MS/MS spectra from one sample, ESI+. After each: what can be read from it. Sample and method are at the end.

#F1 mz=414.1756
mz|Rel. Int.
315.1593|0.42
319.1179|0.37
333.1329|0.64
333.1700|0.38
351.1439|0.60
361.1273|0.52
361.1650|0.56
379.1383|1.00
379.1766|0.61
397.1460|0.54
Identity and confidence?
Ion formula C19H28NO9+; adduct and structure open. Retention 5.3 min.
Assigned peaks: 319.1179 C17H19O6+ | 333.1329 C18H21O6+ | 351.1439 C18H23O7+ | 361.1273 C19H21O7+ | 379.1383 C19H23O8+

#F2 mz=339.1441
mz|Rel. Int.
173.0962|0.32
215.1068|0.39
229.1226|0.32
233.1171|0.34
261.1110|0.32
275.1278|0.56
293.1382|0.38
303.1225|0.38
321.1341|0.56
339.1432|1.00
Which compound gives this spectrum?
Ion formula C17H23O7+; adduct and structure open. Retention 5.3 min.
Assigned peaks: 173.0962 C12H13O+ | 215.1068 C14H15O2+ | 229.1226 C15H17O2+ | 233.1171 C14H17O3+ | 275.1278 C16H19O4+ | 293.1382 C16H21O5+ | 303.1225 C17H19O5+ | 321.1341 C17H21O6+ | 339.1432 C17H23O7+ precursor

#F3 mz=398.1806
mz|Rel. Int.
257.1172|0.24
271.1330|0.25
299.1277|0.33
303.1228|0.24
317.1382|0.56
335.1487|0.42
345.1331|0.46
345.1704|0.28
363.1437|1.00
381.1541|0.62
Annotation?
C19H28NO8+; most likely C19H24O8 as [M+NH4]+. No structure assigned. Retention 5.3 min.
Assigned peaks: 257.1172 C16H17O3+ | 271.1330 C17H19O3+ | 299.1277 C18H19O4+ | 303.1228 C17H19O5+ | 317.1382 C18H21O5+ | 335.1487 C18H23O6+ | 345.1331 C19H21O6+ | 363.1437 C19H23O7+ | 381.1541 C19H25O8+

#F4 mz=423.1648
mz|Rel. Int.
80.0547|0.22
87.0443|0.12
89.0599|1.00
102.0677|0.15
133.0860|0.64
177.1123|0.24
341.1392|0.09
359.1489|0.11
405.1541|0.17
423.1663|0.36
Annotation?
Ion formula C21H27O9+; adduct and structure open. Retention 5.2 min.
Assigned peaks: 87.0443 C4H7O2+ | 89.0599 C4H9O2+ | 133.0860 C6H13O3+ | 177.1123 C8H17O4+ | 341.1392 C20H21O5+ | 359.1489 C20H23O6+ | 405.1541 C21H25O8+ | 423.1663 C21H27O9+ precursor

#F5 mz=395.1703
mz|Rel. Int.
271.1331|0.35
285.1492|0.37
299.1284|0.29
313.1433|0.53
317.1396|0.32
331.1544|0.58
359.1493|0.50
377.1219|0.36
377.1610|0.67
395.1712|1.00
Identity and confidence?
C20H27O8+; most likely C20H26O8 as [M+H]+. No structure assigned. Likely class: Prenol lipids. Retention 5.2 min.
Assigned peaks: 271.1331 C17H19O3+ | 285.1492 C18H21O3+ | 299.1284 C18H19O4+ | 313.1433 C19H21O4+ | 317.1396 C18H21O5+ | 331.1544 C19H23O5+ | 359.1493 C20H23O6+ | 377.1610 C20H25O7+ | 395.1712 C20H27O8+ precursor

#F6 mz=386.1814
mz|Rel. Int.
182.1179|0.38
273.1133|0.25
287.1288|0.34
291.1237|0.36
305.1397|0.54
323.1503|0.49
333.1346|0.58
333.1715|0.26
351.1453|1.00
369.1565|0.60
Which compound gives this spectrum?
Ion formula C18H28NO8+; adduct and structure open. Retention 5.2 min.
Assigned peaks: 182.1179 C10H16NO2+ | 273.1133 C16H17O4+ | 287.1288 C17H19O4+ | 291.1237 C16H19O5+ | 323.1503 C17H23O6+ | 333.1346 C18H21O6+ | 351.1453 C18H23O7+

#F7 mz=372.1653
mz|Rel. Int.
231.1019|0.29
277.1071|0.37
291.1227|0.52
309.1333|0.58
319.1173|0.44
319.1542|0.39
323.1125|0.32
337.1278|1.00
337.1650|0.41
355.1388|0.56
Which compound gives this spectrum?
C17H26NO8+; most likely C17H22O8 as [M+NH4]+. No structure assigned. Retention 5.3 min.
Assigned peaks: 231.1019 C14H15O3+ | 277.1071 C15H17O5+ | 291.1227 C16H19O5+ | 309.1333 C16H21O6+ | 319.1173 C17H19O6+ | 323.1125 C16H19O7+ | 337.1278 C17H21O7+ | 355.1388 C17H23O8+

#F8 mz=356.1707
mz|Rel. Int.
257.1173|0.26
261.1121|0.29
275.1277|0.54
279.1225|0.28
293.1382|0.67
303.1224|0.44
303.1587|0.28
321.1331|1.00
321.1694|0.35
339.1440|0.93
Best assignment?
C17H26NO7+; most likely C17H22O7 as [M+NH4]+. No structure assigned. Retention 5.3 min.
Assigned peaks: 257.1173 C16H17O3+ | 261.1121 C15H17O4+ | 275.1277 C16H19O4+ | 279.1225 C15H19O5+ | 293.1382 C16H21O5+ | 303.1224 C17H19O5+ | 321.1331 C17H21O6+ | 339.1440 C17H23O7+

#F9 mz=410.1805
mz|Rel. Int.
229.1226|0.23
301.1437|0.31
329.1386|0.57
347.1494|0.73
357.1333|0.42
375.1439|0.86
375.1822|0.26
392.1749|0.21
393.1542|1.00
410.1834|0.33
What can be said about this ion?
C20H28NO8+; most likely C20H24O8 as [M+NH4]+. No structure assigned. Retention 5.2 min.
Assigned peaks: 229.1226 C15H17O2+ | 301.1437 C18H21O4+ | 329.1386 C19H21O5+ | 347.1494 C19H23O6+ | 357.1333 C20H21O6+ | 375.1439 C20H23O7+ | 393.1542 C20H25O8+ | 410.1834 C20H28NO8+ precursor

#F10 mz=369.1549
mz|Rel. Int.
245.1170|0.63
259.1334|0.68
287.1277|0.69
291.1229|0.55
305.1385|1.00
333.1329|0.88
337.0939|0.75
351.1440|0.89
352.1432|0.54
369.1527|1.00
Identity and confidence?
Ion formula C18H25O8+; adduct and structure open. Retention 5.3 min.
Assigned peaks: 245.1170 C15H17O3+ | 259.1334 C16H19O3+ | 287.1277 C17H19O4+ | 291.1229 C16H19O5+ | 305.1385 C17H21O5+ | 333.1329 C18H21O6+ | 351.1440 C18H23O7+ | 369.1527 C18H25O8+ precursor

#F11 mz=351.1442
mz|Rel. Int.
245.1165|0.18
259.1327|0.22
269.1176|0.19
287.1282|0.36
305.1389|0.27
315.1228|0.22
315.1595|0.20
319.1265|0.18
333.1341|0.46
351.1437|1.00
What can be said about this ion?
Ion formula C18H23O7+; adduct and structure open. Retention 5.2 min.
Assigned peaks: 245.1165 C15H17O3+ | 259.1327 C16H19O3+ | 269.1176 C17H17O3+ | 287.1282 C17H19O4+ | 305.1389 C17H21O5+ | 315.1228 C18H19O5+ | 333.1341 C18H21O6+ | 351.1437 C18H23O7+ precursor

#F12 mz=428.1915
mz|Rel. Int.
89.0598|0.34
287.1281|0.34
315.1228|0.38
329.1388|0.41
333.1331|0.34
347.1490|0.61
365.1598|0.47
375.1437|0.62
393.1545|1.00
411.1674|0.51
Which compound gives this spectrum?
C20H30NO9+; most likely C20H26O9 as [M+NH4]+. No structure assigned. Retention 5.3 min.
Assigned peaks: 89.0598 C4H9O2+ | 287.1281 C17H19O4+ | 315.1228 C18H19O5+ | 329.1388 C19H21O5+ | 333.1331 C18H21O6+ | 347.1490 C19H23O6+ | 365.1598 C19H25O7+ | 375.1437 C20H23O7+ | 393.1545 C20H25O8+

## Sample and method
Source given for the study: environmental samples
Mass spectrometer: Q Exactive
Study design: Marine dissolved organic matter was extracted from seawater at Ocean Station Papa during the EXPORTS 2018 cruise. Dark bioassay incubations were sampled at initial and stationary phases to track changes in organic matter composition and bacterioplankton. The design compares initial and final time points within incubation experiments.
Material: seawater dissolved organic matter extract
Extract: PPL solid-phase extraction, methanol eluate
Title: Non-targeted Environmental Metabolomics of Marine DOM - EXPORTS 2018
